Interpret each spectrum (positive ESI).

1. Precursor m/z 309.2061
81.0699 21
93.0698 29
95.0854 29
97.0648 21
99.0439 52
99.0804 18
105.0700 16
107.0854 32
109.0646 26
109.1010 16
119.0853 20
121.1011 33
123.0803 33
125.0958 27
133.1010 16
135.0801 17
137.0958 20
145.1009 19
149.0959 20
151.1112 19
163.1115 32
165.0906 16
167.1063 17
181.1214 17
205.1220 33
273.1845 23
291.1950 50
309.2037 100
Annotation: Unknown. tR 4.0 min.

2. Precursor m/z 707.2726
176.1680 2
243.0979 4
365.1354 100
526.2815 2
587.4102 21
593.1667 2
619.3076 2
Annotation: Unassigned. tR 6.2 min.

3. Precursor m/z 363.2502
81.0698 3 C6H9+
85.1011 12 C6H13+
89.0596 56
93.0701 3 C7H9+
95.0853 8 C7H11+
97.0645 4 C6H9O+
105.0700 5 C8H9+
107.0854 6 C8H11+
109.1009 7 C8H13+
119.0853 5 C9H11+
121.1010 6 C9H13+
125.0958 7 C8H13O+
127.1115 4 C8H15O+
131.0857 3 C10H11+
133.0858 21
133.1008 4 C10H13+
135.1164 6 C10H15+
141.0907 3 C8H13O2+
147.1165 6 C11H15+
149.0958 4 C10H13O+
195.1222 10
199.2404 3
288.1735 3
346.9366 4
363.2501 100 precursor
Annotation: The ion is C20H36NaO4+. This ion alone may not settle the call. tR 6.5 min.

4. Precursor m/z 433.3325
81.0698 30 C6H9+
83.0854 20 C6H11+
93.0698 19 C7H9+
95.0855 40 C7H11+
97.1011 14 C7H13+
105.0697 14 C8H9+
107.0489 30 C7H7O+
107.0854 30 C8H11+
109.1012 36 C8H13+
119.0856 23 C9H11+
121.1010 18 C9H13+
131.0854 20 C10H11+
133.1011 27 C10H13+
135.1167 14 C10H15+
143.0853 18 C11H11+
145.1009 20 C11H13+
157.1010 15 C12H13+
159.1170 20 C12H15+
161.0960 16 C11H13O+
161.1317 18 C12H17+
189.0911 22 C12H13O2+
273.2578 26 C20H33+
315.2682 17 C22H35O+
337.2881 14 C25H37+
373.3090 27 C25H41O2+
379.2994 15 C27H39O+
397.3088 72 C27H41O2+
415.3205 100 C27H43O3+
Annotation: The ion is C27H45O4+. tR 6.9 min.

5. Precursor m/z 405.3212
81.0701 12 C6H9+
85.1011 5 C6H13+
91.0541 7 C7H7+
93.0696 11 C7H9+
95.0492 6 C6H7O+
95.0854 7 C7H11+
107.0851 6 C8H11+
109.1011 8 C8H13+
121.1007 6 C9H13+
134.9818 5
140.1503 6
255.2315 100 C16H31O2+
401.1482 5
Annotation: Ion C22H45O6+, likely [M+H]+ of C22H44O6; structure open. tR 7.0 min.
Structure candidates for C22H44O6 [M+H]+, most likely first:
  2-[2-[2-(2-hydroxyethoxy)ethoxy]ethoxy]ethyl tetradecanoate, CCCCCCCCCCCCCC(=O)OCCOCCOCCOCCO, p=0.44
  3,5,10,14,15-pentahydroxy-12,16-dimethylicosan-2-one, CCCCC(C)C(O)C(O)CC(C)CC(O)CCCCC(O)CC(O)C(C)=O, p=0.15
  something else, p=0.41

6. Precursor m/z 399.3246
81.0700 24 C6H9+
93.0698 13 C7H9+
95.0856 41 C7H11+
97.1011 10 C7H13+
105.0695 9 C8H9+
107.0853 20 C8H11+
109.1006 25 C8H13+
121.1007 11 C9H13+
123.1170 13 C9H15+
133.1008 11 C10H13+
135.1164 13 C10H15+
145.1012 29 C11H13+
147.1165 28 C11H15+
149.1325 11 C11H17+
159.1168 20 C12H15+
161.1312 25
173.1321 14 C13H17+
191.1063 12 C12H15O2+
199.1474 20 C15H19+
201.1634 11 C15H21+
205.1946 16 C15H25+
207.2109 10 C15H27+
233.1538 9 C15H21O2+
241.1955 16 C18H25+
245.1536 13 C16H21O2+
353.3202 100 C26H41+
381.3133 30 C27H41O+
399.3251 75 precursor
Annotation: The ion is C27H43O2+. tR 7.9 min.

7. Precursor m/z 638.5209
81.0699 11 C6H9+
83.0856 23 C6H11+
85.1012 5 C6H13+
87.0439 5 C4H7O2+
89.0596 100
95.0853 13 C7H11+
97.1010 22 C7H13+
107.0703 4
109.1006 8 C8H13+
111.1165 10 C8H15+
123.1164 4 C9H15+
125.1326 5 C9H17+
133.0858 53
177.1119 15
178.0219 3
185.1534 28 C11H21O2+
199.1685 23 C12H23O2+
250.8329 4
259.8470 3
283.2630 6 C18H35O2+
357.2884 3
621.4905 10
Annotation: Ion C34H72NO9+, likely [M+NH4]+ of C34H68O9; structure open. tR 8.0 min.
Structure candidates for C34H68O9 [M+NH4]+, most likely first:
  CCCCCCCCC=CCCCCCCCCOCCOCCOCCOCCOCCOCCOCCOCCO, p=0.53
  CCCCCCCCC=CCCCCCCCCC(O)COCCOCCOCCOCCOCCOCCOCCO, p=0.06
  something else, p=0.41

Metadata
Species named by the depositors: Homo sapiens
Instrument: Q Exactive
Extract: ethanol
Material: surface swab
Setting: house
Dataset: Homechem LCMS data
Repository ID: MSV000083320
